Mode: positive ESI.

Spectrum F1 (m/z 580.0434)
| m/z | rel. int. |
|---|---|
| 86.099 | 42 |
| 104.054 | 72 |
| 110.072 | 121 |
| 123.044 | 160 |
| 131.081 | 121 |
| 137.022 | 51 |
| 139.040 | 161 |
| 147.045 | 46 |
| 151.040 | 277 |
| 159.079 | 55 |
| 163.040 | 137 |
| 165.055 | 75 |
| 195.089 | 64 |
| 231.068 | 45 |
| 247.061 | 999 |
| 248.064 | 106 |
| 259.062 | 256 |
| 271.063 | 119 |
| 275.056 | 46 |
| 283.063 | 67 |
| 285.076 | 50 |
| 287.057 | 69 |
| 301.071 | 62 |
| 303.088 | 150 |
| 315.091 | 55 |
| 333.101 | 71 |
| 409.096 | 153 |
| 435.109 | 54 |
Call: Unassigned. Eluted at 3.4 min.

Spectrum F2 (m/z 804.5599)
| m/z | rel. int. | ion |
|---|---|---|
| 146.983 | 152 | C4H4O4P+ |
| 184.075 | 999 | C12H10NO+ |
| 185.078 | 67 |  |
| 621.492 | 119 |  |
| 622.498 | 52 |  |
| 745.486 | 112 |  |
| 746.490 | 53 |  |
| 804.560 | 174 | C46H79NO8P+ (precursor) |
Call: Lipid PC 38:7 (C46H78NO8P, [M+H]+); chains and positions are not fixed. Eluted at 9.5 min.

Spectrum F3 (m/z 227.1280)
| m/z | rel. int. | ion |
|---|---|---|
| 79.056 | 222 |  |
| 91.055 | 256 | C7H7+ |
| 93.070 | 252 | C7H9+ |
| 95.049 | 112 | C6H7O+ |
| 105.046 | 98 |  |
| 105.070 | 406 | C8H9+ |
| 107.049 | 202 | C7H7O+ |
| 107.086 | 448 | C8H11+ |
| 111.044 | 74 | C6H7O2+ |
| 117.070 | 217 | C9H9+ |
| 119.086 | 163 | C9H11+ |
| 121.065 | 222 | C8H9O+ |
| 121.101 | 280 | C9H13+ |
| 125.060 | 79 | C7H9O2+ |
| 129.070 | 144 | C10H9+ (loss of C2H10O4) |
| 130.076 | 86 |  |
| 131.085 | 989 | C10H11+ (loss of C2H8O4) |
| 132.089 | 104 |  |
| 137.096 | 129 | C9H13O+ (loss of C3H6O3) |
| 145.101 | 414 | C11H13+ (loss of CH6O4) |
| 147.080 | 122 | C10H11O+ (loss of C2H8O3) |
| 149.096 | 999 | C10H13O+ (loss of C2H6O3) |
| 150.098 | 114 |  |
| 163.111 | 215 | C11H15O+ (loss of CH2O2 + H2O) |
| 165.090 | 92 | C10H13O2+ (loss of C2H6O2) |
| 167.106 | 145 | C10H15O2+ (loss of C2H4O2) |
| 173.097 | 72 | C12H13O+ (loss of 3 H2O) |
| 191.107 | 126 | C12H15O2+ (loss of 2 H2O) |
Call: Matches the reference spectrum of 12-hydroxyjasmonic acid. Formula C12H18O4, ion [M+H]+, structure O=C(O)CC1CCC(=O)C1CC=CCCO. Class: Fatty Acyls. Eluted at 3.2 min.

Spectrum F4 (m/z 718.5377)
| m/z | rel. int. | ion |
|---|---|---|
| 239.236 | 51 | C16H31O+ |
| 265.252 | 42 | C18H33O+ |
| 306.279 | 123 | C20H36NO+ |
| 308.292 | 48 | C20H38NO+ |
| 577.520 | 999 | C37H69O4+ |
| 578.523 | 438 |  |
| 579.528 | 91 |  |
Call: Fragments are those of a phosphatidylethanolamine. Mass fits PE 34:1, C39H76NO8P, as [M+H]+. Eluted at 13.1 min.

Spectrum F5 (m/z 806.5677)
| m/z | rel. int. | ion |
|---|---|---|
| 146.980 | 273 |  |
| 184.073 | 999 | C5H15NO4P+ |
| 185.075 | 89 |  |
| 601.521 | 98 |  |
| 623.503 | 258 |  |
| 624.504 | 122 |  |
| 747.495 | 245 | C43H72O8P+ (loss of C3H9N) |
| 748.499 | 117 |  |
| 749.497 | 48 |  |
| 806.570 | 385 |  |
Call: C46H81NO8P+; most likely C46H80NO8P as [M+H]+. No structure assigned. Class: Glycerophospholipids. Eluted at 13.0 min.

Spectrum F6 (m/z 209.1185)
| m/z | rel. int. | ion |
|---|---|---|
| 79.055 | 508 |  |
| 91.056 | 704 |  |
| 93.070 | 510 | C7H9+ |
| 95.048 | 208 | C6H7O+ |
| 97.066 | 168 | C6H9O+ |
| 105.047 | 270 |  |
| 105.071 | 579 | C8H9+ |
| 107.050 | 306 | C7H7O+ |
| 107.087 | 749 |  |
| 109.065 | 129 | C7H9O+ |
| 114.091 | 105 |  |
| 116.061 | 106 |  |
| 117.070 | 240 | C9H9+ (loss of C3H8O3) |
| 119.086 | 165 | C9H11+ (loss of C3H6O3) |
| 120.083 | 226 |  |
| 121.064 | 286 | C8H9O+ (loss of C4H8O2) |
| 121.101 | 347 | C9H13+ (loss of C3H4O3) |
| 123.082 | 112 |  |
| 125.061 | 144 |  |
| 129.070 | 239 | C10H9+ (loss of C2H8O3) |
| 130.079 | 222 |  |
| 131.086 | 999 | C10H11+ (loss of C2H6O3) |
| 133.060 | 103 |  |
| 133.103 | 122 |  |
| 135.045 | 102 | C8H7O2+ (loss of C4H10O) |
| 145.102 | 422 |  |
| 149.097 | 743 |  |
| 163.112 | 152 | C11H15O+ (loss of CH2O2) |
Call: The ion is C12H17O3+. Eluted at 3.4 min.

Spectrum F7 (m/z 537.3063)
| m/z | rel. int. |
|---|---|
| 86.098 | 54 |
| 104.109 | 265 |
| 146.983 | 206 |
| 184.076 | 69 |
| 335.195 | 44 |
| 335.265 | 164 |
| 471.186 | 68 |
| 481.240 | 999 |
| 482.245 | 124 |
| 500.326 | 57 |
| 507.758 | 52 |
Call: Unknown. Eluted at 6.5 min.

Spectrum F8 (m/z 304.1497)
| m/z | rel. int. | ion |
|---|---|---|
| 82.030 | 171 |  |
| 84.045 | 487 | C4H6NO+ |
| 85.027 | 52 |  |
| 86.057 | 88 |  |
| 86.097 | 529 | C5H12N+ |
| 96.042 | 42 |  |
| 110.025 | 47 |  |
| 112.077 | 44 |  |
| 113.062 | 52 |  |
| 114.054 | 217 | C5H8NO2+ |
| 130.050 | 492 | C5H8NO3+ |
| 132.101 | 408 | C6H14NO2+ |
| 133.105 | 43 |  |
| 142.049 | 321 | C6H8NO3+ |
| 152.105 | 406 |  |
| 153.107 | 45 |  |
| 170.117 | 282 | C9H16NO2+ |
| 173.055 | 41 | C6H9N2O4+ |
| 177.054 | 76 | C10H9O3+ |
| 198.112 | 999 | C10H16NO3+ |
| 199.115 | 100 |  |
| 241.118 | 51 | C11H17N2O4+ (loss of CH5NO2) |
| 244.118 | 62 | C11H18NO5+ (loss of CH4N2O) |
Call: C12H22N3O6+; most likely C12H21N3O6 as [M+H]+. No structure assigned. Class: Carboxylic acids and derivatives. Eluted at 2.7 min.

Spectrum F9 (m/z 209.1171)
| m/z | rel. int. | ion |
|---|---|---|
| 79.055 | 309 | C6H7+ |
| 91.054 | 809 | C7H7+ |
| 93.071 | 190 | C7H9+ |
| 95.050 | 120 | C6H7O+ |
| 105.045 | 185 |  |
| 105.070 | 478 | C8H9+ |
| 107.049 | 356 | C7H7O+ |
| 107.086 | 720 | C8H11+ |
| 115.055 | 116 | C9H7+ (loss of C3H10O3) |
| 116.062 | 179 |  |
| 117.069 | 217 | C9H9+ (loss of C3H8O3) |
| 118.040 | 122 |  |
| 119.049 | 500 | C8H7O+ (loss of C4H10O2) |
| 119.087 | 119 |  |
| 121.064 | 308 | C8H9O+ (loss of C4H8O2) |
| 121.098 | 145 |  |
| 129.043 | 161 |  |
| 129.070 | 170 | C10H9+ (loss of C2H8O3) |
| 130.077 | 256 |  |
| 131.086 | 999 | C10H11+ (loss of C2H6O3) |
| 132.022 | 254 |  |
| 135.043 | 230 | C8H7O2+ (loss of C4H10O) |
| 136.051 | 123 |  |
| 145.100 | 381 | C11H13+ (loss of CH2O2 + H2O) |
| 147.045 | 389 |  |
| 149.023 | 402 |  |
| 149.095 | 626 | C10H13O+ (loss of C2H4O2) |
| 163.112 | 145 | C11H15O+ (loss of CH2O2) |
Call: The ion is C12H17O3+. Eluted at 3.0 min.

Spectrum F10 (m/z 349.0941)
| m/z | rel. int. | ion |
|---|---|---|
| 123.045 | 999 | C7H7O2+ |
| 124.047 | 69 |  |
| 127.040 | 96 |  |
| 135.043 | 64 | C8H7O2+ |
| 147.046 | 54 |  |
| 153.055 | 88 | C8H9O3+ |
| 159.044 | 40 | C10H7O2+ |
| 160.055 | 50 |  |
| 163.041 | 109 |  |
| 173.061 | 74 |  |
| 177.054 | 110 | C10H9O3+ |
| 179.034 | 498 | C9H7O4+ |
| 180.037 | 43 |  |
| 181.050 | 148 | C9H9O4+ |
| 191.033 | 54 | C10H7O4+ |
| 201.055 | 67 | C12H9O3+ |
| 203.034 | 85 | C11H7O4+ |
| 205.050 | 69 | C11H9O4+ |
| 221.045 | 86 | C11H9O5+ |
| 239.071 | 75 | C15H11O3+ |
| 243.071 | 41 |  |
| 247.062 | 45 |  |
| 267.065 | 55 | C16H11O4+ (loss of CH6O4) |
| 271.058 | 69 | C15H11O5+ (loss of C2H6O3) |
| 285.078 | 304 |  |
| 286.084 | 59 |  |
| 347.126 | 104 |  |
Call: C17H17O8+; most likely C17H16O8 as [M+H]+. No structure assigned. Class: Flavonoids. Eluted at 3.2 min.
Structure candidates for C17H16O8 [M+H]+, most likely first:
  Dryopteric acid, O=C(O)CC1c2c(O)cc(O)cc2OC(c2ccc(O)c(O)c2)C1O: 0.27
  other: 0.73

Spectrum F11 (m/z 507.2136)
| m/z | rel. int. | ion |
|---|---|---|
| 86.098 | 245 |  |
| 119.016 | 889 | C4H7O2S+ |
| 121.013 | 46 |  |
| 130.050 | 175 | C5H8NO3+ |
| 136.042 | 488 | C4H10NO2S+ |
| 152.107 | 135 | C9H14NO+ |
| 197.129 | 60 | C10H17N2O2+ |
| 202.053 | 236 | C8H12NO3S+ |
| 225.123 | 41 | C11H17N2O3+ |
| 243.134 | 191 | C11H19N2O4+ |
| 248.059 | 117 |  |
| 261.142 | 50 |  |
| 265.085 | 999 |  |
| 266.088 | 150 |  |
| 267.081 | 66 |  |
| 378.171 | 226 |  |
| 379.174 | 53 |  |
| 507.214 | 56 | C20H35N4O9S+ (precursor) |
Call: C20H35N4O9S+; most likely C20H34N4O9S as [M+H]+. No structure assigned. Class: Carboxylic acids and derivatives. Eluted at 3.1 min.
Structure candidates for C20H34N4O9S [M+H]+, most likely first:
  CSCC(NC(=O)CCC(NC(=O)C(CC(C)C)NC(=O)CCC(N)C(=O)O)C(=O)O)C(=O)O (in silico): 0.18
  other: 0.82

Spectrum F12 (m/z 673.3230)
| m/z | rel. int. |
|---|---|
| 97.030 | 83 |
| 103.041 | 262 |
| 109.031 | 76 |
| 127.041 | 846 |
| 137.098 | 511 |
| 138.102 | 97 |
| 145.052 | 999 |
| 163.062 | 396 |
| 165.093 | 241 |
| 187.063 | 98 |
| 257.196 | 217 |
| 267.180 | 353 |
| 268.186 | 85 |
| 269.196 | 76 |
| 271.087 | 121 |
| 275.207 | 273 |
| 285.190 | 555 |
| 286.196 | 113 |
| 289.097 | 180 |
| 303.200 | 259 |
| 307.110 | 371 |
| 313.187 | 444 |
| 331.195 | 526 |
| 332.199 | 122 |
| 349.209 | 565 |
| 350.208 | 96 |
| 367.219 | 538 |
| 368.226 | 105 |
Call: Unassigned. Eluted at 4.2 min.

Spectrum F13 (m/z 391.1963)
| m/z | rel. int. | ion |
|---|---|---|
| 91.053 | 112 | C7H7+ |
| 105.070 | 68 | C8H9+ |
| 107.085 | 53 | C8H11+ |
| 119.083 | 52 |  |
| 121.101 | 90 | C9H13+ |
| 125.059 | 86 | C7H9O2+ |
| 127.039 | 79 | C6H7O3+ |
| 129.102 | 71 |  |
| 131.085 | 122 | C10H11+ |
| 133.059 | 51 |  |
| 133.101 | 999 | C10H13+ |
| 134.105 | 82 |  |
| 147.115 | 267 | C11H15+ |
| 149.102 | 52 |  |
| 151.095 | 51 |  |
| 151.111 | 150 | C10H15O+ |
| 157.101 | 61 | C12H13+ |
| 163.112 | 68 | C11H15O+ |
| 175.112 | 415 | C12H15O+ |
| 193.122 | 657 | C12H17O2+ |
| 194.131 | 46 |  |
| 211.134 | 141 |  |
Call: C18H31O9+; most likely C18H30O9 as [M+H]+. No structure assigned. Eluted at 3.0 min.

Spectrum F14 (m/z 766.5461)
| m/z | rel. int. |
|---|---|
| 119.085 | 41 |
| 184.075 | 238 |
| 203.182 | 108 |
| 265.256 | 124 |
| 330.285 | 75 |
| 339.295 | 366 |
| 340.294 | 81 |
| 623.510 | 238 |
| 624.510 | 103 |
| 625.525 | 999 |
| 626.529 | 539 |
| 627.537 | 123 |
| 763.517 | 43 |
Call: No confident match or formula. Eluted at 9.1 min.

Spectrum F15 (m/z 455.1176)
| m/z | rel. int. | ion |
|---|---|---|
| 110.071 | 12 |  |
| 127.040 | 14 |  |
| 129.067 | 13 |  |
| 129.105 | 17 |  |
| 139.038 | 17 |  |
| 149.021 | 76 | C6H6NaO3+ |
| 180.087 | 21 |  |
| 185.043 | 23 | C8H9O5+ |
| 227.043 | 14 |  |
| 267.081 | 39 | C11H16NaO6+ |
| 269.067 | 24 | C12H13O7+ |
| 311.071 | 53 | C12H16NaO8+ |
| 312.078 | 15 |  |
| 327.036 | 12 |  |
| 329.085 | 274 |  |
| 330.087 | 57 |  |
| 331.086 | 13 |  |
| 353.087 | 35 | C16H17O9+ |
| 393.118 | 114 | C17H22NaO9+ (loss of CH2O3) |
| 394.120 | 18 |  |
| 395.094 | 116 | C16H20NaO10+ (loss of C2H4O2) |
| 396.098 | 14 |  |
| 437.101 | 15 |  |
| 455.117 | 999 | C18H24NaO12+ (precursor) |
Call: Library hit: Licoagroside B; C18H24O12; [M+Na]+; Cc1occc(=O)c1OC1OC(COC(=O)CC(C)(O)CC(=O)O)C(O)C(O)C1O. Regioisomers cannot be ruled out by MS2. (Lipids and lipid-like molecules > Saccharolipids). Eluted at 3.1 min.

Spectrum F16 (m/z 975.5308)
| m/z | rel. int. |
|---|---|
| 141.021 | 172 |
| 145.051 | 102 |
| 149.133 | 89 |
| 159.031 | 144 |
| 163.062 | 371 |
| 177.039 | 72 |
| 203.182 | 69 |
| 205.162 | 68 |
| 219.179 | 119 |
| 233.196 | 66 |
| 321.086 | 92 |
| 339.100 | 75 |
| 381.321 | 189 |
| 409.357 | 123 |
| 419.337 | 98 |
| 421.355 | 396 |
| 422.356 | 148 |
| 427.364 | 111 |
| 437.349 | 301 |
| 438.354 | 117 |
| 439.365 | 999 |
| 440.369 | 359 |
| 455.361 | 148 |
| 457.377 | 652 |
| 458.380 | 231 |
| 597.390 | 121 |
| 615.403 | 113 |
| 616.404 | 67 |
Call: Unassigned. Eluted at 5.2 min.

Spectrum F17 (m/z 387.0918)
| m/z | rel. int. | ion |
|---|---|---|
| 117.033 | 77 | C8H5O+ |
| 145.028 | 524 | C9H5O2+ |
| 146.031 | 56 |  |
| 149.058 | 76 | C9H9O2+ |
| 177.054 | 999 | C10H9O3+ |
| 178.058 | 145 |  |
Call: C16H19O11+; most likely C16H18O11 as [M+H]+. No structure assigned. Eluted at 2.7 min.
Structure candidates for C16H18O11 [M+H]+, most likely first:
  O-Feruloylgalactaric acid, COc1cc(C=CC(=O)OC(C(=O)O)C(O)C(O)C(O)C(=O)O)ccc1O: 0.30
  other: 0.70

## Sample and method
Source given for the study: food metagenome
Instrument: maXis
Preparation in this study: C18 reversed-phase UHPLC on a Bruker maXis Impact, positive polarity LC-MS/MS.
Material: plum spread
Setting: food
Method: maXis Impact C18 RP-UHPLC positive mode
Study: GFOP CMI workshop test data
Repository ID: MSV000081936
